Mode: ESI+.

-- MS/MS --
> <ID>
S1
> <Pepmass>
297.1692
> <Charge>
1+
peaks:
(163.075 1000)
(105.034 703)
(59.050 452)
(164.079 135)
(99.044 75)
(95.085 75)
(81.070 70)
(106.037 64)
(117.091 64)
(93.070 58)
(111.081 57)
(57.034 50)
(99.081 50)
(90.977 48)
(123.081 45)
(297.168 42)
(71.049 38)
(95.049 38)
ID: Ion C16H25O5+, likely [M+H]+ of C16H24O5; structure open. Likely class: Benzene and substituted derivatives. (p = 0.92). RT = 4.2 min.
Chance of each structure for C16H24O5 [M+H]+: CC(CO)OCC(C)OCC(C)OC(=O)c1ccccc1 (0.19); 2-[2-(2-hydroxypropoxy)propoxy]propyl benzoate, CC(O)COC(C)COC(C)COC(=O)c1ccccc1 (0.05); none of these (0.76)
Peaks: m/z 57.034 C3H5O+; m/z 59.050 C3H7O+; m/z 81.070 C6H9+; m/z 93.070 C7H9+; m/z 95.085 C7H11+; m/z 99.044 C5H7O2+; m/z 99.081 C6H11O+; m/z 105.034 C7H5O+; m/z 111.081 C7H11O+; m/z 117.091 C6H13O2+; m/z 123.081 C8H11O+; m/z 163.075 C10H11O2+; m/z 297.168 C16H25O5+ precursor

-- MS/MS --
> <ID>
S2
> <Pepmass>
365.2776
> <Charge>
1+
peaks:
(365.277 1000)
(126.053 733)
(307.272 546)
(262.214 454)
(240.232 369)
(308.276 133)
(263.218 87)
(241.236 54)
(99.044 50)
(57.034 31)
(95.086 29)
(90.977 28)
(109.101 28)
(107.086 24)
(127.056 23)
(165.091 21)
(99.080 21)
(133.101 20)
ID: [M+Na]+ of C19H38N2O3: Lauramidopropyl betaine, CCCCCCCCCCCC(=O)NCCC[N+](C)(C)CC(=O)[O-], or an isomer much like it. Likely class: Carboxylic acids and derivatives. (p = 0.91). RT = 4.2 min.
Chance of each structure for C19H38N2O3 [M+Na]+: Lauramidopropyl betaine, CCCCCCCCCCCC(=O)NCCC[N+](C)(C)CC(=O)[O-] (0.91); none of these (0.09)
Peaks: m/z 57.034 C3H5O+; m/z 99.044 C5H7O2+; m/z 126.053 C4H9NNaO2+; m/z 240.232 C15H30NO+; m/z 262.214 C15H29NNaO+; m/z 307.272 C17H36N2NaO+ loss of C2H2O2; m/z 365.277 C19H38N2NaO3+ precursor

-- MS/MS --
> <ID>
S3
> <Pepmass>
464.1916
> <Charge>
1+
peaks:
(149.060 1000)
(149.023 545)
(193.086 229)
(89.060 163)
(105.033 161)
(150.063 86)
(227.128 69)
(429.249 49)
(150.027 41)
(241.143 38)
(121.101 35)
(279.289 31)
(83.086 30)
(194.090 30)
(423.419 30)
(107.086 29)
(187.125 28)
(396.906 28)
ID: Ion C23H30NO9+, likely [M+NH4]+ of C23H26O9; structure open. Likely class: Benzene and substituted derivatives. (p = 0.97). RT = 4.3 min.
Chance of each structure for C23H26O9 [M+NH4]+: O=C(OCCOCCOC(=O)c1ccccc1C(=O)OCCOCCO)c1ccccc1 (in silico) (0.23); none of these (0.77)
Peaks: m/z 89.060 C4H9O2+; m/z 105.033 C7H5O+; m/z 149.023 C8H5O3+; m/z 149.060 C9H9O2+; m/z 193.086 C11H13O3+; m/z 227.128 C12H19O4+

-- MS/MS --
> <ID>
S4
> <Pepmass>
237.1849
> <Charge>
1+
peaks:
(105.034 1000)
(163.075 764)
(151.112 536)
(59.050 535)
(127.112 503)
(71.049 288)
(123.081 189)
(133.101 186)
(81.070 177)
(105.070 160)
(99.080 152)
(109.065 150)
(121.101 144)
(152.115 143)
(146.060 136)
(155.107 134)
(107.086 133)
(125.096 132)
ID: Ion C15H25O2+, likely [M+H]+ of C15H24O2; structure open. (p = 0.93). RT = 4.3 min.
Peaks: m/z 59.050 C3H7O+; m/z 71.049 C4H7O+; m/z 81.070 C6H9+; m/z 99.080 C6H11O+; m/z 105.034 C7H5O+; m/z 105.070 C8H9+; m/z 107.086 C8H11+; m/z 109.065 C7H9O+; m/z 121.101 C9H13+; m/z 123.081 C8H11O+; m/z 125.096 C8H13O+; m/z 127.112 C8H15O+; m/z 133.101 C10H13+; m/z 151.112 C10H15O+ loss of C5H10O; m/z 155.107 C9H15O2+ loss of C6H10

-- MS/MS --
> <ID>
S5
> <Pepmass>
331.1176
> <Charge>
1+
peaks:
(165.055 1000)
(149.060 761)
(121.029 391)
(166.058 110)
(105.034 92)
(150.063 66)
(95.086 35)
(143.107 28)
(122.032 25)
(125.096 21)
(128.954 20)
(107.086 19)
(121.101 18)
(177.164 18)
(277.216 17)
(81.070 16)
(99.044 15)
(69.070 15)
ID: Ion C18H19O6+, likely [M+H]+ of C18H18O6; structure open. Likely class: Benzene and substituted derivatives. (p = 0.98). RT = 4.3 min.
Chance of each structure for C18H18O6 [M+H]+: O=C(OCCOCCOC(=O)c1ccc(O)cc1)c1ccccc1 (in silico) (0.15); O=C(OCCOCCOC(=O)c1ccccc1O)c1ccccc1 (in silico) (0.03); none of these (0.82)
Peaks: m/z 105.034 C7H5O+; m/z 121.029 C7H5O2+; m/z 149.060 C9H9O2+; m/z 165.055 C9H9O3+

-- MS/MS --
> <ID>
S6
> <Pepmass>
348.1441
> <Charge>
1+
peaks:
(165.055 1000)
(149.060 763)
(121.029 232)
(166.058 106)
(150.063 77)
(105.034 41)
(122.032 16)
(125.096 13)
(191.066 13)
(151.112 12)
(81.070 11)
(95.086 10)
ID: The ion is C18H22NO6+. Likely class: Benzene and substituted derivatives. (p = 1.00). RT = 4.3 min.
Peaks: m/z 105.034 C7H5O+; m/z 121.029 C7H5O2+; m/z 149.060 C9H9O2+; m/z 165.055 C9H9O3+

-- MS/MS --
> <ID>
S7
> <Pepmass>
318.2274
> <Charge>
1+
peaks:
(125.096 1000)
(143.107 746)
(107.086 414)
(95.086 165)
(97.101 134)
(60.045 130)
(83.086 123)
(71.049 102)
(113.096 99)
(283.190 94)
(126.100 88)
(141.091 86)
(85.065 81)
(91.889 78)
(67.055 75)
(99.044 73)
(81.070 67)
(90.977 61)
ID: Ion C16H32NO5+, likely [M+NH4]+ of C16H28O5; structure open. (p = 0.97). RT = 4.4 min.
Peaks: m/z 67.055 C5H7+; m/z 71.049 C4H7O+; m/z 81.070 C6H9+; m/z 83.086 C6H11+; m/z 85.065 C5H9O+; m/z 95.086 C7H11+; m/z 97.101 C7H13+; m/z 99.044 C5H7O2+; m/z 107.086 C8H11+; m/z 113.096 C7H13O+; m/z 125.096 C8H13O+; m/z 141.091 C8H13O2+; m/z 143.107 C8H15O2+; m/z 283.190 C16H27O4+ loss of H2O + NH3

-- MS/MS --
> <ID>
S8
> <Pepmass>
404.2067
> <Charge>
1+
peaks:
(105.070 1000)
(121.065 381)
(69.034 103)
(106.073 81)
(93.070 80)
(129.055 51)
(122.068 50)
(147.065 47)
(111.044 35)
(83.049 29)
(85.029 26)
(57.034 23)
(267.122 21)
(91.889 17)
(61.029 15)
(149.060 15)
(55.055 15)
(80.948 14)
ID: The ion is C22H30NO6+. (p = 1.00). RT = 4.4 min.
Peaks: m/z 69.034 C4H5O+; m/z 93.070 C7H9+; m/z 105.070 C8H9+; m/z 121.065 C8H9O+; m/z 129.055 C6H9O3+; m/z 147.065 C6H11O4+

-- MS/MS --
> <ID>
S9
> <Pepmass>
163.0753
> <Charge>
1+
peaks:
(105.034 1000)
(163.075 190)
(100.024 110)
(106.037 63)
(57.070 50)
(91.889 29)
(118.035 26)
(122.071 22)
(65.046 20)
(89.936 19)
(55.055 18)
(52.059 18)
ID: The ion is C10H11O2+. (p = 1.00). RT = 4.5 min.
Chance of each structure for C10H10O2 [M+H]+: Benzoylacetone, CC(=O)CC(=O)c1ccccc1 (0.24); Allyl benzoate, C=CCOC(=O)c1ccccc1 (0.10); none of these (0.66)
Peaks: m/z 105.034 C7H5O+ loss of C3H6O; m/z 163.075 C10H11O2+ precursor

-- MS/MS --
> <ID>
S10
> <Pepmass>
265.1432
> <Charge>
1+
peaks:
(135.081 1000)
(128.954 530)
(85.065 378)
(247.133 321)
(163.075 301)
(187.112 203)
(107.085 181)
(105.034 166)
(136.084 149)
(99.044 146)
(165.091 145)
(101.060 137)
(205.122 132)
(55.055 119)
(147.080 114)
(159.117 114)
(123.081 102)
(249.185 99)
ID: The ion is C15H21O4+. (p = 1.00). RT = 4.5 min.
Peaks: m/z 55.055 C4H7+; m/z 85.065 C5H9O+; m/z 99.044 C5H7O2+; m/z 101.060 C5H9O2+; m/z 105.034 C7H5O+; m/z 107.085 C8H11+; m/z 123.081 C8H11O+; m/z 135.081 C9H11O+; m/z 147.080 C10H11O+; m/z 159.117 C12H15+; m/z 163.075 C10H11O2+; m/z 165.091 C10H13O2+; m/z 187.112 C13H15O+ loss of C2H6O3; m/z 205.122 C13H17O2+ loss of C2H4O2; m/z 247.133 C15H19O3+ loss of H2O

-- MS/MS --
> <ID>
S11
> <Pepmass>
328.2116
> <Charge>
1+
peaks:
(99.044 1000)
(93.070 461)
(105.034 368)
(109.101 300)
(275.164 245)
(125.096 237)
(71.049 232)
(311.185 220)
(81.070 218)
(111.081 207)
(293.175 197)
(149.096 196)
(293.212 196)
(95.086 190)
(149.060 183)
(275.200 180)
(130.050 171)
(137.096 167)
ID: Best ion formula, uncertain: C17H30NO5+. (p = 0.88). RT = 4.5 min.
Peaks: m/z 71.049 C4H7O+; m/z 81.070 C6H9+; m/z 93.070 C7H9+; m/z 95.086 C7H11+; m/z 99.044 C5H7O2+; m/z 105.034 C7H5O+; m/z 109.101 C8H13+; m/z 111.081 C7H11O+; m/z 125.096 C8H13O+; m/z 137.096 C9H13O+; m/z 149.060 C9H9O2+; m/z 149.096 C10H13O+; m/z 275.164 C17H23O3+ loss of 2 H2O + NH3; m/z 293.175 C17H25O4+ loss of H2O + NH3; m/z 311.185 C17H27O5+ loss of NH3

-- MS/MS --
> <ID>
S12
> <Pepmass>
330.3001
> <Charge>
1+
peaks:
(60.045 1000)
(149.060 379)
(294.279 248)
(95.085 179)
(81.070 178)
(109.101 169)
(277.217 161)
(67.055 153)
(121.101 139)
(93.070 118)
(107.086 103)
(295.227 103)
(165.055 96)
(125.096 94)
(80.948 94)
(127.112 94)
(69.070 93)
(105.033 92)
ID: Ion C19H40NO3+, likely [M+H]+ of C19H39NO3; structure open. (p = 0.95). RT = 4.5 min.
Peaks: m/z 60.045 C2H6NO+; m/z 67.055 C5H7+; m/z 69.070 C5H9+; m/z 81.070 C6H9+; m/z 93.070 C7H9+; m/z 95.085 C7H11+; m/z 107.086 C8H11+; m/z 109.101 C8H13+; m/z 121.101 C9H13+; m/z 125.096 C8H13O+; m/z 127.112 C8H15O+; m/z 294.279 C19H36NO+ loss of 2 H2O

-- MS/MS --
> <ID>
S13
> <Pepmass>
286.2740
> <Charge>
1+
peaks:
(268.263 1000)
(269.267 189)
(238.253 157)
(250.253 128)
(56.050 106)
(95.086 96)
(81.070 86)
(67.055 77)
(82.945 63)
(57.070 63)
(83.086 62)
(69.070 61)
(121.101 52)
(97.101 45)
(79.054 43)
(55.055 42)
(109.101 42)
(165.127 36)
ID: Ion C17H36NO2+, likely [M+H]+ of C17H35NO2; structure open. Likely class: Organooxygen compounds. (p = 0.94). RT = 4.6 min.
Peaks: m/z 55.055 C4H7+; m/z 56.050 C3H6N+; m/z 57.070 C4H9+; m/z 67.055 C5H7+; m/z 69.070 C5H9+; m/z 79.054 C6H7+; m/z 81.070 C6H9+; m/z 83.086 C6H11+; m/z 95.086 C7H11+; m/z 97.101 C7H13+; m/z 109.101 C8H13+; m/z 121.101 C9H13+; m/z 238.253 C16H32N+ loss of CH4O2; m/z 250.253 C17H32N+ loss of 2 H2O; m/z 268.263 C17H34NO+ loss of H2O

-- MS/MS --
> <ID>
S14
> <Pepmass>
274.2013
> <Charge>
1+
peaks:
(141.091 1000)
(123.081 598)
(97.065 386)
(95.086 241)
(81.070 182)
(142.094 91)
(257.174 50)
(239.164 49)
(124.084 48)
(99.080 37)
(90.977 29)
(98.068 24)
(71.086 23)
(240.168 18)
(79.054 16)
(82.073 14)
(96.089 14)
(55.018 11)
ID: The ion is C14H28NO4+. (p = 1.00). RT = 4.6 min.
Peaks: m/z 81.070 C6H9+; m/z 95.086 C7H11+; m/z 97.065 C6H9O+; m/z 123.081 C8H11O+; m/z 141.091 C8H13O2+; m/z 239.164 C14H23O3+ loss of H2O + NH3; m/z 257.174 C14H25O4+ loss of NH3

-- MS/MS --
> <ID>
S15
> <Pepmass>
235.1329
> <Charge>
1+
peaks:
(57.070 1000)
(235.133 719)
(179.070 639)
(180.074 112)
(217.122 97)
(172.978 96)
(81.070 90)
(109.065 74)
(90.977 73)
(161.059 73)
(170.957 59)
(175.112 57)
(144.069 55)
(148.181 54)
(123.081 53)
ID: The ion is C14H19O3+. (p = 1.00). RT = 4.6 min.
Peaks: m/z 57.070 C4H9+; m/z 81.070 C6H9+; m/z 109.065 C7H9O+; m/z 123.081 C8H11O+; m/z 161.059 C10H9O2+ loss of C4H10O; m/z 175.112 C12H15O+ loss of C2H4O2; m/z 179.070 C10H11O3+ loss of C4H8; m/z 217.122 C14H17O2+ loss of H2O; m/z 235.133 C14H19O3+ precursor

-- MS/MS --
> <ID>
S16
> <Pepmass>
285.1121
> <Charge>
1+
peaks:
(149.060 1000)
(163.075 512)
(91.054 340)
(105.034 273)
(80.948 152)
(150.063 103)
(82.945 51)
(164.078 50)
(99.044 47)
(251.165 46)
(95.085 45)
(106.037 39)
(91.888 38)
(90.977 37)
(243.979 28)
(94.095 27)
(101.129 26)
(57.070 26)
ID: Ion C17H17O4+, likely [M+H]+ of C17H16O4; structure open. Likely class: Benzene and substituted derivatives. (p = 0.96). RT = 4.7 min.
Chance of each structure for C17H16O4 [M+H]+: 2-(2-phenylacetyl)oxyethyl benzoate, O=C(Cc1ccccc1)OCCOC(=O)c1ccccc1 (0.51); none of these (0.49)
Peaks: m/z 91.054 C7H7+; m/z 95.085 C7H11+; m/z 99.044 C5H7O2+; m/z 105.034 C7H5O+; m/z 149.060 C9H9O2+; m/z 163.075 C10H11O2+

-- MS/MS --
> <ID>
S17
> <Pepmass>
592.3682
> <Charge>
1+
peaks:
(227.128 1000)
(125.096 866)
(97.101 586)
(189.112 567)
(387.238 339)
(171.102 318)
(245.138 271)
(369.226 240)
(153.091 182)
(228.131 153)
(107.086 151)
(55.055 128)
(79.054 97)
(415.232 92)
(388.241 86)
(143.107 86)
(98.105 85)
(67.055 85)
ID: Ion C29H54NO11+, likely [M+NH4]+ of C29H50O11; structure open. (p = 0.98). RT = 4.7 min.
Peaks: m/z 55.055 C4H7+; m/z 67.055 C5H7+; m/z 79.054 C6H7+; m/z 97.101 C7H13+; m/z 107.086 C8H11+; m/z 125.096 C8H13O+; m/z 143.107 C8H15O2+; m/z 153.091 C9H13O2+; m/z 171.102 C9H15O3+; m/z 189.112 C9H17O4+; m/z 227.128 C12H19O4+; m/z 245.138 C12H21O5+; m/z 369.226 C20H33O6+; m/z 387.238 C20H35O7+; m/z 415.232 C21H35O8+

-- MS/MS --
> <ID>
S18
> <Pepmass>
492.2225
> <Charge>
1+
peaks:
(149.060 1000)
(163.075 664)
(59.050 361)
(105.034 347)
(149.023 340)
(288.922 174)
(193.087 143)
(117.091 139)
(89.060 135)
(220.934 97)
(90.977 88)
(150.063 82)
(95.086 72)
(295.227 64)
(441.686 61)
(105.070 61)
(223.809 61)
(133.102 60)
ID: Ion C25H34NO9+, likely [M+NH4]+ of C25H30O9; structure open. Likely class: Benzene and substituted derivatives. (p = 0.95). RT = 4.7 min.
Peaks: m/z 59.050 C3H7O+; m/z 89.060 C4H9O2+; m/z 95.086 C7H11+; m/z 105.034 C7H5O+; m/z 105.070 C8H9+; m/z 117.091 C6H13O2+; m/z 133.102 C10H13+; m/z 149.023 C8H5O3+; m/z 149.060 C9H9O2+; m/z 163.075 C10H11O2+; m/z 193.087 C11H13O3+

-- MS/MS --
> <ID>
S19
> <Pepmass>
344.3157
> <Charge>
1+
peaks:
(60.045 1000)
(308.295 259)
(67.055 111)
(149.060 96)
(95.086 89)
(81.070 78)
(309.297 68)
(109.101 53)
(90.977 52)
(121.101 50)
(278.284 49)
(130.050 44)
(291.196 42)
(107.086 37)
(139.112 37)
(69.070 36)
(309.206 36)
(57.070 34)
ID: Ion C20H42NO3+, likely [M+H]+ of C20H41NO3; structure open. (p = 0.94). RT = 4.7 min.
Peaks: m/z 60.045 C2H6NO+; m/z 67.055 C5H7+; m/z 81.070 C6H9+; m/z 95.086 C7H11+; m/z 109.101 C8H13+; m/z 121.101 C9H13+; m/z 278.284 C19H36N+ loss of CH6O3; m/z 308.295 C20H38NO+ loss of 2 H2O

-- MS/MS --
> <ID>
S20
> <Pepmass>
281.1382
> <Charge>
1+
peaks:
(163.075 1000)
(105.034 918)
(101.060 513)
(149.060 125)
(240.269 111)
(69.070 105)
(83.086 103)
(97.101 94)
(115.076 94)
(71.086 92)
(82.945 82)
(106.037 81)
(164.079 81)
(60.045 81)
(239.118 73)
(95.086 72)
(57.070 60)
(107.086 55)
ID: Ion C15H21O5+, likely [M+H]+ of C15H20O5; structure open. Likely class: Benzene and substituted derivatives. (p = 0.92). RT = 4.7 min.
Peaks: m/z 57.070 C4H9+; m/z 69.070 C5H9+; m/z 71.086 C5H11+; m/z 83.086 C6H11+; m/z 95.086 C7H11+; m/z 97.101 C7H13+; m/z 101.060 C5H9O2+; m/z 105.034 C7H5O+; m/z 107.086 C8H11+; m/z 115.076 C6H11O2+; m/z 149.060 C9H9O2+; m/z 163.075 C10H11O2+

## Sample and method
Organism: Homo sapiens
Acquired on: Q Exactive
Study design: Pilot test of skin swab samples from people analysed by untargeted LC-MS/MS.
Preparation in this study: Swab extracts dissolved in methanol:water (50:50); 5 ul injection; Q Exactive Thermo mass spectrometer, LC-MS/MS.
Material: skin swab
Extract: methanol:water (50:50)
Method: Q Exactive, LC-MS/MS
Dataset: CMI Loreal pilot swab samples test
Keywords: skin
Accession: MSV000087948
